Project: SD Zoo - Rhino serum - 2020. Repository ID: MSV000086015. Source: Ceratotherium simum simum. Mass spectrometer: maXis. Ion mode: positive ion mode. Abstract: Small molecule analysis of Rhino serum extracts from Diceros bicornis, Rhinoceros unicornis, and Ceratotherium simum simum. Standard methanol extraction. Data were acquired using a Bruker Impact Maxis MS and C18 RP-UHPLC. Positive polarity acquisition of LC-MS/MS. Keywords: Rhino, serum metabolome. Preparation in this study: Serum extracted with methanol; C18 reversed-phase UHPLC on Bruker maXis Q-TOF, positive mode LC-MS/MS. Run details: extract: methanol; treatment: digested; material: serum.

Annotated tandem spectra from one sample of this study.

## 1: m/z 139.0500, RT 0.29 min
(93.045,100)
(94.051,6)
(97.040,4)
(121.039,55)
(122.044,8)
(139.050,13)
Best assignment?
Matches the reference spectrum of Urocanic acid. Formula C6H6N2O2, ion [M+H]+, structure O=C(O)C=Cc1cnc[nH]1. Stereochemistry is not determined. Class: Organoheterocyclic compounds / Azoles.
Peaks: 139.050: precursor; 121.039: C6H5N2O+ (loss of H2O); 97.040: C4H5N2O+ (loss of C2H2O); 93.045: C5H5N2+ (loss of CH2O2)

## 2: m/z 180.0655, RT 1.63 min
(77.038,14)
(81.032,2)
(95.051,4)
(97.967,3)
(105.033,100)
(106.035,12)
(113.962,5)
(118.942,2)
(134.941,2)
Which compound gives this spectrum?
The ion is C9H10NO3+. Likely class: Benzene and substituted derivatives.
Peaks: 105.033: C7H5O+ (loss of C2H5NO2); 77.038: C6H5+

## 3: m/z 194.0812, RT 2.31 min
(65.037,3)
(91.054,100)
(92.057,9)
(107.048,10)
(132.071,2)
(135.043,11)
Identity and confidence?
The ion is C10H12NO3+.
Peaks: 135.043: C8H7O2+ (loss of C2H5NO); 107.048: C7H7O+ (loss of C3H5NO2); 91.054: C7H7+

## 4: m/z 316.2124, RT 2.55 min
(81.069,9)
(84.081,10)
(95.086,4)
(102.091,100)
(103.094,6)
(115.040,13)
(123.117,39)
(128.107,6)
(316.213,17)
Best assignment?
Ion C16H30NO5+, likely [M+H]+ of C16H29NO5; structure open. Likely class: Fatty Acyls.
Candidates for C16H29NO5 [M+H]+, with the chance of each: COC(=O)CCC(=O)OCCN1C(C)(C)CC(O)CC1(C)C, p=0.11; CC1(C)CC(OC(=O)CCCC(=O)O)CC(C)(C)N1CCO (in silico), p=0.03; COC(=O)CCC(=O)OC1CC(C)(C)N(CCO)C(C)(C)C1 (in silico), p=0.03; none of these, p=0.83
Peaks: 316.213: precursor; 128.107: C7H14NO+; 123.117: C9H15+; 115.040: C5H7O3+; 102.091: C5H12NO+; 95.086: C7H11+; 84.081: C5H10N+; 81.069: C6H9+

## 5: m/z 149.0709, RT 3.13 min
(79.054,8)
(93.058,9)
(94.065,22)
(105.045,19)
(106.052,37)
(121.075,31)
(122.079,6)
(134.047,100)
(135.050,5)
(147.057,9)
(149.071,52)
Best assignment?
Ion C8H9N2O+, likely [M+H]+ of C8H8N2O; structure open.
Candidates for C8H8N2O [M+H]+, with the chance of each: 5-methyl-1,3-dihydrobenzimidazol-2-one, Cc1ccc2[nH]c(=O)[nH]c2c1, p=0.50; 4-methyl-1,3-dihydrobenzimidazol-2-one, Cc1cccc2[nH]c(=O)[nH]c12, p=0.09; none of these, p=0.41
Peaks: 149.071: precursor; 134.047: C7H6N2O+•; 121.075: C7H9N2+ (loss of CO); 106.052: C6H6N2+•; 105.045: C6H5N2+ (loss of C2H4O); 94.065: C6H8N+ (loss of C2HNO); 79.054: C6H7+ (loss of C2H2N2O)

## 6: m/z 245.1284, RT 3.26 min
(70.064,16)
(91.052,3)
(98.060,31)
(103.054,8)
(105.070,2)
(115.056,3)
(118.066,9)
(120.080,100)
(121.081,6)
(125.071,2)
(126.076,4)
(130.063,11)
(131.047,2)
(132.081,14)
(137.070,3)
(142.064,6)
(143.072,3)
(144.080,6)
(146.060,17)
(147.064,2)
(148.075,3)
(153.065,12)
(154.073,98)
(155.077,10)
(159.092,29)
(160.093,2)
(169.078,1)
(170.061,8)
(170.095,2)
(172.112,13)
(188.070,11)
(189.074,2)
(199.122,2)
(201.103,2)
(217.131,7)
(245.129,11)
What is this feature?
The ion is C14H17N2O2+. Likely class: Carboxylic acids and derivatives.
Peaks: 245.129: precursor; 188.070: C11H10NO2+ (loss of C3H7N); 172.112: C12H14N+ (loss of C2H3NO2); 170.061: C11H8NO+ (loss of C3H9NO); 159.092: C10H11N2+ (loss of C4H6O2); 154.073: C7H10N2O2+•; 153.065: C7H9N2O2+ (loss of C7H8); 146.060: C9H8NO+ (loss of C5H9NO); 144.080: C10H10N+; 142.064: C10H8N+; 132.081: C9H10N+; 120.080: C8H10N+; 118.066: C8H8N+; 103.054: C8H7+; 98.060: C5H8NO+; 70.064: C4H8N+

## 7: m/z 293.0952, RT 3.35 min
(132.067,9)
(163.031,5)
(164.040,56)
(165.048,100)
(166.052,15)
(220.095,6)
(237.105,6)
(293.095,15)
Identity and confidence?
Ion C14H17N2O3S+, likely [M+H]+ of C14H16N2O3S; structure open.
Candidates for C14H16N2O3S [M+H]+, with the chance of each: Cc1ccc2nc(SCC3CCC(C(=O)O)O3)[nH]c2c1, p=0.36; none of these, p=0.64
Peaks: 293.095: precursor; 237.105: C12H17N2OS+ (loss of C2O2); 220.095: C12H14NO3+ (loss of C2H3NS); 165.048: C8H9N2S+; 164.040: C8H8N2S+•

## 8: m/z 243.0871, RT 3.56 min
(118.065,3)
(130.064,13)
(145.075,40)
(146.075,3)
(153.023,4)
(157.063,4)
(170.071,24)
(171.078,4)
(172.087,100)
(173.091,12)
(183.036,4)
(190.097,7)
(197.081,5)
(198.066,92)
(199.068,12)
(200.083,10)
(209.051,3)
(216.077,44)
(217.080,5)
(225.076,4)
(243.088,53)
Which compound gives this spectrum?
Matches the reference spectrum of lumichrome. Formula C12H10N4O2, ion [M+H]+, structure c1(O)nc(O)nc2nc3cc(C)c(C)cc3nc12. A positional isomer or stereoisomer could give the same spectrum.
Peaks: 243.088: precursor; 216.077: C11H10N3O2+ (loss of HCN); 200.083: C11H10N3O+ (loss of HNCO); 198.066: C11H8N3O+ (loss of CH3NO); 197.081: C11H9N4+ (loss of CH2O2); 172.087: C10H10N3+ (loss of C2HNO2); 170.071: C10H8N3+ (loss of C2H3NO2); 145.075: C9H9N2+ (loss of C3H2N2O2); 130.064: C9H8N+; 118.065: C8H8N+

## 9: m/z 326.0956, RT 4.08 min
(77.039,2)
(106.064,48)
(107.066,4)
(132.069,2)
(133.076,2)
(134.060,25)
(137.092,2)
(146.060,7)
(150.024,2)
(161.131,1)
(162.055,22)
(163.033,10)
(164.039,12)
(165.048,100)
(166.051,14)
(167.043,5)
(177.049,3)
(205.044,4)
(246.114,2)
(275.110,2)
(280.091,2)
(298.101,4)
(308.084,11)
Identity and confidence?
Ion C17H16N3O2S+, likely [M+H]+ of C17H15N3O2S; structure open.
Peaks: 308.084: C17H14N3OS+ (loss of H2O); 298.101: C16H16N3OS+ (loss of CO); 165.048: C8H9N2S+; 163.033: C8H7N2S+; 162.055: C9H8NO2+; 146.060: C9H8NO+; 134.060: C8H8NO+; 106.064: C7H8N+

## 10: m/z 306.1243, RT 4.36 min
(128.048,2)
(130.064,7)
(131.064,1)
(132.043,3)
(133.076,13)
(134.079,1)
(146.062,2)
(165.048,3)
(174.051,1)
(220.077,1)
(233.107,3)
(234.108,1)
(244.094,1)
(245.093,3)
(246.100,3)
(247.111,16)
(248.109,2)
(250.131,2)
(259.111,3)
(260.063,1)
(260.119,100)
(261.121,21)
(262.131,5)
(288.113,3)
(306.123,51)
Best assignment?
Ion C18H16N3O2+, likely [M+H]+ of C18H15N3O2; structure open.
Peaks: 306.123: precursor; 260.119: C17H14N3+ (loss of CH2O2); 133.076: C8H9N2+; 130.064: C9H8N+

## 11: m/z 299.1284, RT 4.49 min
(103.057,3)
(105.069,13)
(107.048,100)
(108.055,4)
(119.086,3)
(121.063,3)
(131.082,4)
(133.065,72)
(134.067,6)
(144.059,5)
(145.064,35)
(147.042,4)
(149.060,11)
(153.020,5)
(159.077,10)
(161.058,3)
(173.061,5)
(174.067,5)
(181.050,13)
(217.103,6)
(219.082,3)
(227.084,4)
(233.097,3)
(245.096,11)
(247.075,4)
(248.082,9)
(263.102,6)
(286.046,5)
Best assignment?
[M+H]+ of C18H18O4. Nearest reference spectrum Enterolactone, O=C1OCC(Cc2cccc(O)c2)C1Cc1cccc(O)c1; the fit is partial, so an isomer is as likely.
Peaks: 245.096: C18H13O+ (loss of 3 H2O); 233.097: C17H13O+ (loss of CH6O3); 149.060: C9H9O2+; 145.064: C10H9O+; 133.065: C9H9O+; 107.048: C7H7O+; 105.069: C8H9+

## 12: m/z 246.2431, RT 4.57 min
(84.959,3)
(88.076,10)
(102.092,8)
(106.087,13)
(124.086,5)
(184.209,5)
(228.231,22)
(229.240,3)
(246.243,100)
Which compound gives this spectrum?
The ion is C14H32NO2+.
Peaks: 246.243: precursor; 228.231: C14H30NO+ (loss of H2O)

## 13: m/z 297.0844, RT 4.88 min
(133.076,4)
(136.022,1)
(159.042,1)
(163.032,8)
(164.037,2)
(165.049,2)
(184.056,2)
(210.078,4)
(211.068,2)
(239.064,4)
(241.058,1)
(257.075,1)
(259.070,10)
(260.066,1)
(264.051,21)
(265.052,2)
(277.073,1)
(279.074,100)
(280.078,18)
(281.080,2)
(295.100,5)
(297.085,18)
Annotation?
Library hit: Flunixin; C14H11F3N2O2; [M+H]+; c1(C(F)(F)F)cccc(Nc2ncccc2C(=O)O)c1C.
Peaks: 297.085: precursor; 279.074: C14H10F3N2O+ (loss of H2O); 264.051: C13H7F3N2O+•; 259.070: C11H10F3N2O2+ (loss of C3H2); 239.064: C11H9F2N2O2+ (loss of C3H3F); 159.042: C8H6F3+ (piece *c1cccc(C(F)(F)F)c1C)

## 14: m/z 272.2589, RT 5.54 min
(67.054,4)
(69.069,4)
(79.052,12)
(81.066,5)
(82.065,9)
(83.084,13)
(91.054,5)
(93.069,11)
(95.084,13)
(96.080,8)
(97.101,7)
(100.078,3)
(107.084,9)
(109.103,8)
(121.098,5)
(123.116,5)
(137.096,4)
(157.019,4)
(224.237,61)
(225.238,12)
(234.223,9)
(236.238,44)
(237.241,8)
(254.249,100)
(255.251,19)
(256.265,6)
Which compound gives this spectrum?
Ion C16H34NO2+, likely [M+H]+ of C16H33NO2; structure open.
Peaks: 254.249: C16H32NO+ (loss of H2O); 236.238: C16H30N+ (loss of 2 H2O); 224.237: C15H30N+ (loss of CH4O2); 137.096: C9H13O+; 123.116: C9H15+; 97.101: C7H13+; 96.080: C6H10N+; 93.069: C7H9+; 91.054: C7H7+; 83.084: C6H11+; 82.065: C5H8N+; 67.054: C5H7+

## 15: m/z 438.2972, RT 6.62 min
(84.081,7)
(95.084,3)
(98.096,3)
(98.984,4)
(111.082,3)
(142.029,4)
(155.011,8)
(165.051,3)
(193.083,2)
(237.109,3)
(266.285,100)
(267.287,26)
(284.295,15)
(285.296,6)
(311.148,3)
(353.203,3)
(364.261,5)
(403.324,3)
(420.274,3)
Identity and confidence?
C21H44NO6P, [M+H]+: LPE O-16:1 or an isomer (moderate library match). Compound class: ether lysophosphatidylethanolamine.
Peaks: 364.261: C18H39NO4P+ (loss of C3H6O2); 284.295: C18H38NO+; 266.285: C18H36N+; 155.011: C3H8O5P+; 98.984: H4O4P+; 98.096: C6H12N+; 84.081: C5H10N+

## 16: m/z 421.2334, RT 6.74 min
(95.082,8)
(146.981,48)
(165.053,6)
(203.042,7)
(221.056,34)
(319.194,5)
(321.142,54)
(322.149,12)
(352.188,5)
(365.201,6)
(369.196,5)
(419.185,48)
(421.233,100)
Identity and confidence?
Ion C18H39NaO7P+, likely [M+Na]+ of C18H39O7P; structure open. Likely class: Organic phosphoric acids and derivatives.
Candidates for C18H39O7P [M+Na]+, with the chance of each: Tri(butoxyethyl)phosphate, CCCCOCCOP(=O)(OCCOCCCC)OCCOCCCC, p=0.16; none of these, p=0.84
Peaks: 421.233: precursor; 321.142: C12H27NaO6P+; 146.981: C2H5NaO4P+

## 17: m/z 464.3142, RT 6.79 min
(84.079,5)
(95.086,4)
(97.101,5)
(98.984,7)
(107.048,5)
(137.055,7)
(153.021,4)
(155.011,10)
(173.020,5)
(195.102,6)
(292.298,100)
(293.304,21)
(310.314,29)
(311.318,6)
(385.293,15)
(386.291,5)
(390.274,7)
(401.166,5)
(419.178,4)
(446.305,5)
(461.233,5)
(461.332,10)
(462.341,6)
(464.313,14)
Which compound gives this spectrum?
Ion C23H47NO6P+, likely [M+H]+ of C23H46NO6P; structure open.
Candidates for C23H46NO6P [M+H]+, with the chance of each: CCCCCC=CCC=CCCCCCCCCNCCOP(=O)(O)OCC(O)CO (in silico), p=0.14; none of these, p=0.86
Peaks: 464.313: precursor; 446.305: C23H45NO5P+ (loss of H2O); 390.274: C20H41NO4P+ (loss of C3H6O2); 292.298: C20H38N+; 195.102: C11H15O3+; 173.020: C3H10O6P+; 155.011: C3H8O5P+; 98.984: H4O4P+; 97.101: C7H13+; 95.086: C7H11+

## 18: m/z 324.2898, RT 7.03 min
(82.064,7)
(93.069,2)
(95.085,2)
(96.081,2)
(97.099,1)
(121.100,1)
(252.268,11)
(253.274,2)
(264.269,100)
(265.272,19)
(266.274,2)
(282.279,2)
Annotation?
The ion is C20H38NO2+. Likely class: Sphingolipids.
Peaks: 264.269: C18H34N+ (loss of C2H4O2); 252.268: C17H34N+ (loss of C3H4O2); 82.064: C5H8N+
